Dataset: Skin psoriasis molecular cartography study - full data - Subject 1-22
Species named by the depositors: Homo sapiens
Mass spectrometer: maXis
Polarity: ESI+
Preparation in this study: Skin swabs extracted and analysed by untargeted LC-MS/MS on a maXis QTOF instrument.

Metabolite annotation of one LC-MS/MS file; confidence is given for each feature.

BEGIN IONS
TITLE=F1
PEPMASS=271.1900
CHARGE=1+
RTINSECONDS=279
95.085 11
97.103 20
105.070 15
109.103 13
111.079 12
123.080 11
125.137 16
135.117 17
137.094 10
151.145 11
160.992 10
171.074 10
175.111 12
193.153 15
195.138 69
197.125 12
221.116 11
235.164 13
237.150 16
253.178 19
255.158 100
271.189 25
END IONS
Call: Composition C15H27O4+; not identified further. Confidence 0.97.
Annotated peaks: 95.085 = C7H11+; 105.070 = C8H9+; 111.079 = C7H11O+; 123.080 = C8H11O+; 135.117 = C10H15+; 175.111 = C12H15O+; 195.138 = C12H19O2+; 253.178 = C15H25O3+; 255.158 = C14H23O4+; 271.189 = precursor

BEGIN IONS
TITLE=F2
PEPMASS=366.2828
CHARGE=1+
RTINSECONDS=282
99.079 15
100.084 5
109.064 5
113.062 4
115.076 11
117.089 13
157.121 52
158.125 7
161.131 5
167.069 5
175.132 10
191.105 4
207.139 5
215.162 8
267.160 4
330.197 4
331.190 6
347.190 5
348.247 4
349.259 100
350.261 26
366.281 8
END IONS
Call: C18H40NO6+; most likely C18H36O6 as [M+NH4]+. No structure assigned. Confidence 0.94.
Ranked candidates for C18H36O6 [M+NH4]+: CC1COC(C)COC(C)COC(C)COC(C)COC(C)CO1, p=8%; 1,5,9,13,17,21-hexaoxacyclotetracosane, C1COCCCOCCCOCCCOCCCOCCCOC1, p=4%; C=CCOCC(C)OCC(C)OCC(C)OCC(C)OCC(C)O, p=3%; none of these, p=85%
Annotated peaks: 99.079 = C6H11O+; 109.064 = C7H9O+; 115.076 = C6H11O2+; 117.089 = C6H13O2+; 157.121 = C9H17O2+; 161.131 = C12H17+; 167.069 = C9H11O3+; 175.132 = C9H19O3+; 349.259 = C18H37O6+; 366.281 = precursor

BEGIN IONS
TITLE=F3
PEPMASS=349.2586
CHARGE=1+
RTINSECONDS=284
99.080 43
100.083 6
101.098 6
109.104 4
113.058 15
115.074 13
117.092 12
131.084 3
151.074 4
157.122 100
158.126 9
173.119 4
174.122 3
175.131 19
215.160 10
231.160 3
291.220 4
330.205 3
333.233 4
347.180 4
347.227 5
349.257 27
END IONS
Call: Composition C18H37O6+; not identified further. Confidence 0.95.
Annotated peaks: 99.080 = C6H11O+; 113.058 = C6H9O2+; 115.074 = C6H11O2+; 117.092 = C6H13O2+; 157.122 = C9H17O2+; 175.131 = C9H19O3+; 349.257 = precursor

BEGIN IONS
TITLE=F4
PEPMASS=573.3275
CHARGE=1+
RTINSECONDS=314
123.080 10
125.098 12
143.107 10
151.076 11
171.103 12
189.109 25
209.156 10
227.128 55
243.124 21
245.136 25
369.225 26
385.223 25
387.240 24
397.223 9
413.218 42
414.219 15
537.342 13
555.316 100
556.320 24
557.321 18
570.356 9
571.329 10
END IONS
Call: Composition C29H49O11+; not identified further. This ion alone may not settle the call. Confidence 0.91.
Annotated peaks: 123.080 = C8H11O+; 143.107 = C8H15O2+; 151.076 = C9H11O2+; 227.128 = C12H19O4+; 243.124 = C12H19O5+; 245.136 = C12H21O5+; 369.225 = C20H33O6+; 385.223 = C20H33O7+; 397.223 = C21H33O7+; 413.218 = C21H33O8+; 555.316 = C29H47O10+

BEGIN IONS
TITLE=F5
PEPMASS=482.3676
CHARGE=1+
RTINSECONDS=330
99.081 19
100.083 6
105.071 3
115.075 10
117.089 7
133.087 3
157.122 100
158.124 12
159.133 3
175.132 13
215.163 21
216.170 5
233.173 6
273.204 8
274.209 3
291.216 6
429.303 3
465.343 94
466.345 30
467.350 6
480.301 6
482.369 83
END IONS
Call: C24H52NO8+; most likely C24H48O8 as [M+NH4]+. No structure assigned. Confidence 0.96.
Ranked candidates for C24H48O8 [M+NH4]+: CCC(C)(C)C(=O)OCCCOCCCOCCCOCCCOCCCOCCCO, p=10%; C=CCOCC(C)OCC(C)OCC(C)OCC(C)OCC(C)OCC(C)OCC(C)O (in silico), p=9%; none of these, p=81%
Annotated peaks: 99.081 = C6H11O+; 115.075 = C6H11O2+; 157.122 = C9H17O2+; 175.132 = C9H19O3+; 215.163 = C12H23O3+; 233.173 = C12H25O4+; 291.216 = C15H31O5+; 465.343 = C24H49O8+; 482.369 = precursor

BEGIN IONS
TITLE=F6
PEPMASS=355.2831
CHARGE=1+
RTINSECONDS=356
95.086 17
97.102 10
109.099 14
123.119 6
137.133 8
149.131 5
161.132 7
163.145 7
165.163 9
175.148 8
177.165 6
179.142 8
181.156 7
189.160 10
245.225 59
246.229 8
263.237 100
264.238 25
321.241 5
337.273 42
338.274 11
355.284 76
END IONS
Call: [M+H]+ of C21H38O4. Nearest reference: MG 18:2; the fit is partial. (monoacylglycerol).
Annotated peaks: 95.086 = C7H11+; 97.102 = C7H13+; 137.133 = C10H17+; 149.131 = C11H17+; 161.132 = C12H17+; 165.163 = C12H21+; 175.148 = C13H19+; 179.142 = C12H19O+; 245.225 = C18H29+; 263.237 = C18H31O+; 337.273 = C21H37O3+; 355.284 = precursor

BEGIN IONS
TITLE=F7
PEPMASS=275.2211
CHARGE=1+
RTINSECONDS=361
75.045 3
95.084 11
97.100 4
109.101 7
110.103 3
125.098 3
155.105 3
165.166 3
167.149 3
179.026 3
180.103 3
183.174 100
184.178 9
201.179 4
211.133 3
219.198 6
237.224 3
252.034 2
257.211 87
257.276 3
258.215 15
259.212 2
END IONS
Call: [M+H]+ of MG 12:0, C15H30O4. Confidence 0.90.
Annotated peaks: 95.084 = C7H11+; 97.100 = C7H13+; 109.101 = C8H13+; 183.174 = C12H23O+; 257.211 = C15H29O3+

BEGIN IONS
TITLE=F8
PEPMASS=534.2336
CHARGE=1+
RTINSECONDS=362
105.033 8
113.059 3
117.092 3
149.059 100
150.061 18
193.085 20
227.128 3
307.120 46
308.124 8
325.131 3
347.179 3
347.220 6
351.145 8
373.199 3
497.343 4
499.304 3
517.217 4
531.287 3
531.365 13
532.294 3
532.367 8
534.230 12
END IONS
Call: Composition C27H36NO10+; not identified further. Class: Benzene and substituted derivatives. Confidence 0.98.
Annotated peaks: 105.033 = C7H5O+; 149.059 = C9H9O2+; 193.085 = C11H13O3+; 307.120 = C19H17NO3+•; 347.220 = C21H31O4+; 534.230 = precursor
